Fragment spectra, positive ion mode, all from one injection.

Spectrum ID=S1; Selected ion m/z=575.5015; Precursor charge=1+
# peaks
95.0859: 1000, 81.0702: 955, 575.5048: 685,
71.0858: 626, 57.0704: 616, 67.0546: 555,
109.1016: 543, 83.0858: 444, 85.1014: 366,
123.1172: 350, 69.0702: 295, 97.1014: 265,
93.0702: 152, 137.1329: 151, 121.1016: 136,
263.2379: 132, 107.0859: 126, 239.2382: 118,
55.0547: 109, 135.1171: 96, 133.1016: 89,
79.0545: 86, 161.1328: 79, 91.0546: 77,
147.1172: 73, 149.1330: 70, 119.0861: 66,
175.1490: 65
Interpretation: Ion C37H67O4+, likely [M+H-H2O]+ of C37H68O5; structure open. Likely class: Glycerolipids. tR 485 s. Energy setting: 27.5.
Peak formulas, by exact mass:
- 55.0547 C4H7+
- 57.0704 C4H9+
- 67.0546 C5H7+
- 69.0702 C5H9+
- 71.0858 C5H11+
- 79.0545 C6H7+
- 81.0702 C6H9+
- 83.0858 C6H11+
- 85.1014 C6H13+
- 91.0546 C7H7+
- 93.0702 C7H9+
- 95.0859 C7H11+
- 97.1014 C7H13+
- 107.0859 C8H11+
- 109.1016 C8H13+
- 119.0861 C9H11+
- 121.1016 C9H13+
- 123.1172 C9H15+
- 133.1016 C10H13+
- 135.1171 C10H15+
- 137.1329 C10H17+
- 147.1172 C11H15+
- 149.1330 C11H17+
- 161.1328 C12H17+
- 175.1490 C13H19+
- 239.2382 C16H31O+
- 263.2379 C18H31O+
- 575.5048 C37H67O4+ (precursor)

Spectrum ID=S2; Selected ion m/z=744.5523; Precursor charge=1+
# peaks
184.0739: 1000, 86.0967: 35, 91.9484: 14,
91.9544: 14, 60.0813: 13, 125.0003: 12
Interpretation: The ion is C41H79NO8P+. Likely class: Glycerophospholipids. tR 485 s. Energy setting: 27.5.
Peak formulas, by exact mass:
- 184.0739 C5H15NO4P+

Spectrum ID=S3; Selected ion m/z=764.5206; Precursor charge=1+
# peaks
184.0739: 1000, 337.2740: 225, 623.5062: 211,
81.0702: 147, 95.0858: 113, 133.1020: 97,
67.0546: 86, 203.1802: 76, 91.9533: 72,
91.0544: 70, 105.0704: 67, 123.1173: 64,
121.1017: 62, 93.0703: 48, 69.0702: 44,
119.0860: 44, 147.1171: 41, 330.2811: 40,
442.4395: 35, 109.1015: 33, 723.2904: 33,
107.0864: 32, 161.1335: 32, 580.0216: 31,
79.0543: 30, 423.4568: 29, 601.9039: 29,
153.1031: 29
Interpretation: The ion is C43H75NO8P+. Likely class: Glycerophospholipids. tR 485 s. Energy setting: 27.5.
Peak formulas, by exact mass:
- 67.0546 C5H7+
- 69.0702 C5H9+
- 81.0702 C6H9+
- 91.0544 C7H7+
- 93.0703 C7H9+
- 95.0858 C7H11+
- 105.0704 C8H9+
- 119.0860 C9H11+
- 121.1017 C9H13+
- 123.1173 C9H15+
- 133.1020 C10H13+
- 147.1171 C11H15+
- 184.0739 C5H15NO4P+
- 203.1802 C15H23+
- 330.2811 C22H36NO+
- 337.2740 C21H37O3+
- 623.5062 C41H67O4+

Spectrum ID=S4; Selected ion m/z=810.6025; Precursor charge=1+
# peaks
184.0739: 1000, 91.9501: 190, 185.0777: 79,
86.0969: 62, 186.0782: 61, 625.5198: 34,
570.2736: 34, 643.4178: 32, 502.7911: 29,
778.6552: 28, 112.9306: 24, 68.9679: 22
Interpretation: Lipid: PC 38:4 (C46H84NO8P, [M+H]+). Sum composition; the individual chains are not resolved. tR 486 s. Energy setting: 27.5.
Peak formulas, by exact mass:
- 86.0969 C5H12N+
- 184.0739 C5H15NO4P+

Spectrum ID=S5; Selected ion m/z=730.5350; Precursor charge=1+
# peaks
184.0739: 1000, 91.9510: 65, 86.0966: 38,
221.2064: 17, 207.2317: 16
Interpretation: [M+H]+ of PC 32:2, C40H76NO8P (rule-based lipid annotation). Sum composition; the individual chains are not resolved. tR 488 s. Energy setting: 27.5.
Peak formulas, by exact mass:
- 184.0739 C5H15NO4P+

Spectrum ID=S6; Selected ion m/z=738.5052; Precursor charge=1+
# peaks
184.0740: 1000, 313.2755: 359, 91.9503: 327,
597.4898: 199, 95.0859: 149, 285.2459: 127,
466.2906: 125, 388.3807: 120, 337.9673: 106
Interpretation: The ion is C41H73NO8P+. tR 492 s. Energy setting: 27.5.
Peak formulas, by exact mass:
- 95.0859 C7H11+
- 184.0740 C5H15NO4P+
- 285.2459 C20H31N+•
- 313.2755 C19H37O3+
- 388.3807 C23H50NO3+
- 597.4898 C39H65O4+

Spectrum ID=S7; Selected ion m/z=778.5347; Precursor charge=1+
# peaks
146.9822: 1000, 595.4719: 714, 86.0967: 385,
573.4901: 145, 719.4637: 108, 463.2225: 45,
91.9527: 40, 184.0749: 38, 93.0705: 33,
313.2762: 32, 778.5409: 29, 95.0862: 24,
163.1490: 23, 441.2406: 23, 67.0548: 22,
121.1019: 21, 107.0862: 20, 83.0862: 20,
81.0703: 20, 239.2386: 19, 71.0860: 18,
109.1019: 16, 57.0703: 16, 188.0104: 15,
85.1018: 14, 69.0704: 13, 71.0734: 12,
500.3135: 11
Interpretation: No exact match. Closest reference: PC 34:1 ([M+Na]+ 782.5670), shifted by -4.0313 (-H4). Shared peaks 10, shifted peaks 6. Likely C42H78NO8P, observed as [M+Na]+. Likely change: four fewer hydrogens (two more double bonds or rings). The formula is firmer than the structure. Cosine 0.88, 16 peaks. tR 494 s. Energy setting: 27.5.
Peak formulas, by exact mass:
- 67.0548 C5H7+
- 71.0860 C5H11+
- 81.0703 C6H9+
- 83.0862 C6H11+
- 86.0967 C5H12N+
- 93.0705 C7H9+
- 95.0862 C7H11+
- 107.0862 C8H11+
- 109.1019 C8H13+
- 121.1019 C9H13+
- 146.9822 C2H5NaO4P+
- 239.2386 C16H31O+
- 463.2225 C23H37NaO6P+
- 719.4637 C39H69NaO8P+ (C3H9N lost)
- 778.5409 C42H78NNaO8P+ (precursor)

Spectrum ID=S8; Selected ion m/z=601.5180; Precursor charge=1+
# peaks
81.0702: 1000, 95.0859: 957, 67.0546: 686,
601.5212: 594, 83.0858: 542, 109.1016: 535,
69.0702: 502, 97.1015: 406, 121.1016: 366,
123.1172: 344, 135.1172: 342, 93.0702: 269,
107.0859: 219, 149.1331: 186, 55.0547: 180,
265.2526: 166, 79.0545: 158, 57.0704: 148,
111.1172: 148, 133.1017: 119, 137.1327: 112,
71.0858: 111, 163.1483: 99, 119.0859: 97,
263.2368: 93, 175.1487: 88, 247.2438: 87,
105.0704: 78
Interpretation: Ion C39H69O4+, likely [M+H-H2O]+ of C39H70O5; structure open. tR 494 s. Energy setting: 27.5.
Peak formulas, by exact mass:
- 55.0547 C4H7+
- 57.0704 C4H9+
- 67.0546 C5H7+
- 69.0702 C5H9+
- 71.0858 C5H11+
- 79.0545 C6H7+
- 81.0702 C6H9+
- 83.0858 C6H11+
- 93.0702 C7H9+
- 95.0859 C7H11+
- 97.1015 C7H13+
- 105.0704 C8H9+
- 107.0859 C8H11+
- 109.1016 C8H13+
- 111.1172 C8H15+
- 119.0859 C9H11+
- 121.1016 C9H13+
- 123.1172 C9H15+
- 133.1017 C10H13+
- 135.1172 C10H15+
- 137.1327 C10H17+
- 149.1331 C11H17+
- 163.1483 C12H19+
- 175.1487 C13H19+
- 247.2438 C18H31+
- 263.2368 C18H31O+
- 265.2526 C18H33O+
- 601.5212 C39H69O4+ (precursor)

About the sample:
Organism or sample type: Mus musculus
Mass spectrometer: Thermo Q Exactive Orbitrap
Study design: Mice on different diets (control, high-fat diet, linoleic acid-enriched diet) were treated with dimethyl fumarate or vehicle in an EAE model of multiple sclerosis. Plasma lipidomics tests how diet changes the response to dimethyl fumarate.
Sample metadata: treatment: vehicle; medium: control diet; material: blood plasma; diet: ctrl; sample source: Plasma
Title: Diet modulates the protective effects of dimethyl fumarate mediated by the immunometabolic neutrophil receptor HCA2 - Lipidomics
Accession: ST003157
